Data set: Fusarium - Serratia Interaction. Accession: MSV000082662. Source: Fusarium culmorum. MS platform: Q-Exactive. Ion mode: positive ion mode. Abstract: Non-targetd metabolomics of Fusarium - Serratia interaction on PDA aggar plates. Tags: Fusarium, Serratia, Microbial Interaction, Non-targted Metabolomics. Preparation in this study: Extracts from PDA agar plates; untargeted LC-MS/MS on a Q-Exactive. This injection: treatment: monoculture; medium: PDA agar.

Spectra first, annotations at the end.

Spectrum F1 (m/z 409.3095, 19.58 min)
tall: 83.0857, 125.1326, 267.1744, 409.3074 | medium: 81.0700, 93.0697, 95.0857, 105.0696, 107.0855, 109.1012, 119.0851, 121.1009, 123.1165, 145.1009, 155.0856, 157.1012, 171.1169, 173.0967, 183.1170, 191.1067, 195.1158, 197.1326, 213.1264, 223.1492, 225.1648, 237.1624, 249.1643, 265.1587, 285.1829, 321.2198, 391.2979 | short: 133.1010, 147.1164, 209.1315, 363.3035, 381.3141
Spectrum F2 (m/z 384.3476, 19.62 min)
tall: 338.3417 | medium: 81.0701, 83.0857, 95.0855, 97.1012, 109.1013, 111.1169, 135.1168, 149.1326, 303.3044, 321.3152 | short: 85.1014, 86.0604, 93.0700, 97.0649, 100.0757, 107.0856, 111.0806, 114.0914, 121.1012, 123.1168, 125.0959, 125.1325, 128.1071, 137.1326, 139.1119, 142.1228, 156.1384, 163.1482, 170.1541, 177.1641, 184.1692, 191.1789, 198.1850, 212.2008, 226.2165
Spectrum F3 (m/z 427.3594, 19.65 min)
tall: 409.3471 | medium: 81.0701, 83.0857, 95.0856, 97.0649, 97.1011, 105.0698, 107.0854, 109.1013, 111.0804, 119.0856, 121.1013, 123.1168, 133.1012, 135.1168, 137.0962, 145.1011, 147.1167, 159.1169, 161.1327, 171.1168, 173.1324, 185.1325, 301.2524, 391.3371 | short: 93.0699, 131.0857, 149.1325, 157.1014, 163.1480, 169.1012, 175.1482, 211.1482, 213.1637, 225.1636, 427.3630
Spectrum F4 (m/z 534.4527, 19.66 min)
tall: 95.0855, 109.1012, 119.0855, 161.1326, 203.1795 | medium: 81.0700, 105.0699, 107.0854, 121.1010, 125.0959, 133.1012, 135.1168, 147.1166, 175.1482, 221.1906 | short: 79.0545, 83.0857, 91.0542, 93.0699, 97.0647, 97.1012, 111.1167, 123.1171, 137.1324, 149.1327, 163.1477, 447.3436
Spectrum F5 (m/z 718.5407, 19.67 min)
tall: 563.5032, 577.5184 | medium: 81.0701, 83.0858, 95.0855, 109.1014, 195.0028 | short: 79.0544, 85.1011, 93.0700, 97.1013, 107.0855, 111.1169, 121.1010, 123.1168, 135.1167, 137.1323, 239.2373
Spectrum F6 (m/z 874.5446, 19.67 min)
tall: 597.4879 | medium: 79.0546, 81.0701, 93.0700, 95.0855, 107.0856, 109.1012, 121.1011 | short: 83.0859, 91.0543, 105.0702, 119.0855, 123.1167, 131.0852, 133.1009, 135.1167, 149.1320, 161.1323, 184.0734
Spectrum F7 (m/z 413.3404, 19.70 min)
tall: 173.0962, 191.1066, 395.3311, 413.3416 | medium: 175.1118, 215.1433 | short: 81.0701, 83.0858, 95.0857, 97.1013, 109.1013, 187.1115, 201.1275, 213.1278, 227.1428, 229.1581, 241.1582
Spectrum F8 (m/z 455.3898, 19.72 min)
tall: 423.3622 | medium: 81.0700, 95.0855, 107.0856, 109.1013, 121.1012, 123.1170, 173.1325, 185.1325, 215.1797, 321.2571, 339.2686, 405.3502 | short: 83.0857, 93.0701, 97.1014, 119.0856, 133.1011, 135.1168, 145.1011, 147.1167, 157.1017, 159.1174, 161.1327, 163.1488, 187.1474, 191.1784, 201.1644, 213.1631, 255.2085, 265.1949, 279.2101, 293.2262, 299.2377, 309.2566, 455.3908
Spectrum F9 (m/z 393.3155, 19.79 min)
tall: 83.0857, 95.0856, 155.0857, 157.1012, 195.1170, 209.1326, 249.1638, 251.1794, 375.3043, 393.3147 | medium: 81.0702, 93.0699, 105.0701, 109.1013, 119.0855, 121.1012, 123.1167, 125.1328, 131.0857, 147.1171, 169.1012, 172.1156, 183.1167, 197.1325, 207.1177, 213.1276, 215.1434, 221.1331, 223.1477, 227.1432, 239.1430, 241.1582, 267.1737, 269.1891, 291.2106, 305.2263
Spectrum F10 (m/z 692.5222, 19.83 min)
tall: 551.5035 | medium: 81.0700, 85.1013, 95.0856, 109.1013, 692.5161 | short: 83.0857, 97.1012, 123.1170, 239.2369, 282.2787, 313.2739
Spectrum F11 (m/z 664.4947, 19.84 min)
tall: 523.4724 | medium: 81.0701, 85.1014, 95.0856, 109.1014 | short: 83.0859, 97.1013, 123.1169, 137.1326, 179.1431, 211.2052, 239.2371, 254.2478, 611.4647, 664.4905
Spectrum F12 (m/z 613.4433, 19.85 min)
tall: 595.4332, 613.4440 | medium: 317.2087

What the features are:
F1 (409.3095): Unknown.
F2 (384.3476): C23H46NO3+; most likely C23H45NO3 as [M+H]+. No structure assigned. (p = 0.98).
Fragment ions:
- 81.0701 = C6H9+
- 83.0857 = C6H11+
- 85.1014 = C6H13+
- 93.0700 = C7H9+
- 95.0855 = C7H11+
- 97.0649 = C6H9O+
- 97.1012 = C7H13+
- 100.0757 = C5H10NO+
- 107.0856 = C8H11+
- 109.1013 = C8H13+
- 111.0806 = C7H11O+
- 111.1169 = C8H15+
- 114.0914 = C6H12NO+
- 121.1012 = C9H13+
- 123.1168 = C9H15+
- 125.0959 = C8H13O+
- 128.1071 = C7H14NO+
- 135.1168 = C10H15+
- 139.1119 = C9H15O+
- 142.1228 = C8H16NO+
- 149.1326 = C11H17+
- 163.1482 = C12H19+
- 303.3044 = C22H39+ (CH7NO3 lost)
- 321.3152 = C22H41O+ (CH5NO2 lost)
- 338.3417 = C22H44NO+ (CH2O2 lost)
Candidates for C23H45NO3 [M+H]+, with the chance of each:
- 23-amino-23-oxotricosanoic acid, NC(=O)CCCCCCCCCCCCCCCCCCCCCC(=O)O: 0.14
- something else: 0.86
F3 (427.3594): Ion formula C29H47O2+; adduct and structure open. Class: Steroids and steroid derivatives.
Fragment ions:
- 81.0701 = C6H9+
- 83.0857 = C6H11+
- 93.0699 = C7H9+
- 95.0856 = C7H11+
- 97.0649 = C6H9O+
- 97.1011 = C7H13+
- 105.0698 = C8H9+
- 107.0854 = C8H11+
- 109.1013 = C8H13+
- 111.0804 = C7H11O+
- 119.0856 = C9H11+
- 121.1013 = C9H13+
- 123.1168 = C9H15+
- 131.0857 = C10H11+
- 133.1012 = C10H13+
- 135.1168 = C10H15+
- 137.0962 = C9H13O+
- 145.1011 = C11H13+
- 147.1167 = C11H15+
- 149.1325 = C11H17+
- 157.1014 = C12H13+
- 159.1169 = C12H15+
- 161.1327 = C12H17+
- 163.1480 = C12H19+
- 169.1012 = C13H13+
- 171.1168 = C13H15+
- 173.1324 = C13H17+
- 175.1482 = C13H19+
- 185.1325 = C14H17+
- 211.1482 = C16H19+
- 213.1637 = C16H21+
- 225.1636 = C17H21+
- 301.2524 = C21H33O+
- 391.3371 = C29H43+ (2 H2O lost)
- 409.3471 = C29H45O+ (H2O lost)
F4 (534.4527): Ion formula C33H60NO4+; adduct and structure open. (p = 0.99).
Fragment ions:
- 81.0700 = C6H9+
- 93.0699 = C7H9+
- 95.0855 = C7H11+
- 105.0699 = C8H9+
- 107.0854 = C8H11+
- 109.1012 = C8H13+
- 111.1167 = C8H15+
- 119.0855 = C9H11+
- 121.1010 = C9H13+
- 123.1171 = C9H15+
- 125.0959 = C8H13O+
- 133.1012 = C10H13+
- 135.1168 = C10H15+
- 147.1166 = C11H15+
- 149.1327 = C11H17+
- 161.1326 = C12H17+
- 175.1482 = C13H19+
- 203.1795 = C15H23+
- 221.1906 = C15H25O+
F5 (718.5407): Fragments are those of a phosphatidylethanolamine. Mass fits PE 34:1, C39H76NO8P, as [M+H]+.
Fragment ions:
- 81.0701 = C6H9+
- 83.0858 = C6H11+
- 85.1011 = C6H13+
- 93.0700 = C7H9+
- 95.0855 = C7H11+
- 97.1013 = C7H13+
- 107.0855 = C8H11+
- 109.1014 = C8H13+
- 121.1010 = C9H13+
- 123.1168 = C9H15+
- 135.1167 = C10H15+
- 563.5032 = C36H67O4+
- 577.5184 = C37H69O4+
F6 (874.5446): PI 36:5, C45H77O13P, [M+NH4]+; phosphatidylinositol by its class-specific fragments. Sum composition; the individual chains are not resolved.
Fragment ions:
- 79.0546 = C6H7+
- 81.0701 = C6H9+
- 91.0543 = C7H7+
- 93.0700 = C7H9+
- 95.0855 = C7H11+
- 105.0702 = C8H9+
- 107.0856 = C8H11+
- 109.1012 = C8H13+
- 119.0855 = C9H11+
- 121.1011 = C9H13+
- 133.1009 = C10H13+
- 135.1167 = C10H15+
F7 (413.3404): C28H45O2+; most likely C28H44O2 as [M+H]+. No structure assigned. (p = 0.96).
Fragment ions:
- 95.0857 = C7H11+
- 109.1013 = C8H13+
- 173.0962 = C12H13O+
- 175.1118 = C12H15O+
- 191.1066 = C12H15O2+
- 201.1275 = C14H17O+
- 213.1278 = C15H17O+
- 215.1433 = C15H19O+
- 227.1428 = C16H19O+
- 241.1582 = C17H21O+
- 395.3311 = C28H43O+ (H2O lost)
- 413.3416 = C28H45O2+ precursor
Candidates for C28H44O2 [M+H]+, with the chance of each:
- CC(C)C(C)CCC(C)C1CCC2C3=C(CCC21C)C1(C)CCC(O)CC1=CC3=O (in silico): 0.20
- something else: 0.80
F8 (455.3898): Level 4: C31H51O2+.
Fragment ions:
- 81.0700 = C6H9+
- 83.0857 = C6H11+
- 93.0701 = C7H9+
- 95.0855 = C7H11+
- 97.1014 = C7H13+
- 107.0856 = C8H11+
- 109.1013 = C8H13+
- 119.0856 = C9H11+
- 121.1012 = C9H13+
- 123.1170 = C9H15+
- 133.1011 = C10H13+
- 135.1168 = C10H15+
- 145.1011 = C11H13+
- 147.1167 = C11H15+
- 157.1017 = C12H13+
- 159.1174 = C12H15+
- 161.1327 = C12H17+
- 163.1488 = C12H19+
- 173.1325 = C13H17+
- 185.1325 = C14H17+
- 187.1474 = C14H19+
- 201.1644 = C15H21+
- 213.1631 = C16H21+
- 215.1797 = C16H23+
- 299.2377 = C21H31O+
- 309.2566 = C23H33+
- 339.2686 = C24H35O+
- 405.3502 = C30H45+ (CH6O2 lost)
- 423.3622 = C30H47O+ (CH4O lost)
- 455.3908 = C31H51O2+ precursor
F9 (393.3155): Ion formula C28H41O+; adduct and structure open.
Fragment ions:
- 81.0702 = C6H9+
- 83.0857 = C6H11+
- 93.0699 = C7H9+
- 95.0856 = C7H11+
- 105.0701 = C8H9+
- 109.1013 = C8H13+
- 119.0855 = C9H11+
- 121.1012 = C9H13+
- 123.1167 = C9H15+
- 125.1328 = C9H17+
- 131.0857 = C10H11+
- 147.1171 = C11H15+
- 155.0857 = C12H11+
- 157.1012 = C12H13+
- 169.1012 = C13H13+
- 183.1167 = C14H15+
- 195.1170 = C15H15+
- 197.1325 = C15H17+
- 207.1177 = C16H15+
- 209.1326 = C16H17+
- 213.1276 = C15H17O+
- 215.1434 = C15H19O+
- 221.1331 = C17H17+
- 223.1477 = C17H19+
- 227.1432 = C16H19O+
- 239.1430 = C17H19O+
- 241.1582 = C17H21O+
- 249.1638 = C19H21+
- 251.1794 = C19H23+
- 267.1737 = C19H23O+
- 269.1891 = C19H25O+
- 291.2106 = C22H27+
- 305.2263 = C23H29+ (C5H12O lost)
- 375.3043 = C28H39+ (H2O lost)
- 393.3147 = C28H41O+ precursor
F10 (692.5222): PE 32:0, C37H74NO8P, [M+H]+; phosphatidylethanolamine by its class-specific fragments.
Fragment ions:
- 81.0700 = C6H9+
- 83.0857 = C6H11+
- 85.1013 = C6H13+
- 95.0856 = C7H11+
- 97.1012 = C7H13+
- 109.1013 = C8H13+
- 123.1170 = C9H15+
- 239.2369 = C16H31O+
- 282.2787 = C18H36NO+
- 551.5035 = C35H67O4+
- 692.5161 = C37H75NO8P+ precursor
F11 (664.4947): PE 30:0, C35H70NO8P, [M+H]+; phosphatidylethanolamine by its class-specific fragments. Only the total of carbons and double bonds is known.
Fragment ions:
- 81.0701 = C6H9+
- 83.0859 = C6H11+
- 85.1014 = C6H13+
- 95.0856 = C7H11+
- 97.1013 = C7H13+
- 109.1014 = C8H13+
- 123.1169 = C9H15+
- 137.1326 = C10H17+
- 179.1431 = C12H19O+
- 211.2052 = C14H27O+
- 254.2478 = C16H32NO+
- 523.4724 = C33H63O4+
- 611.4647 = C32H68O8P+ (C3H3N lost)
- 664.4905 = C35H71NO8P+ precursor
F12 (613.4433): C36H62NaO6+; most likely C36H62O6 as [M+Na]+. No structure assigned.
Fragment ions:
- 317.2087 = C18H30NaO3+
- 595.4332 = C36H60NaO5+ (H2O lost)
- 613.4440 = C36H62NaO6+ precursor
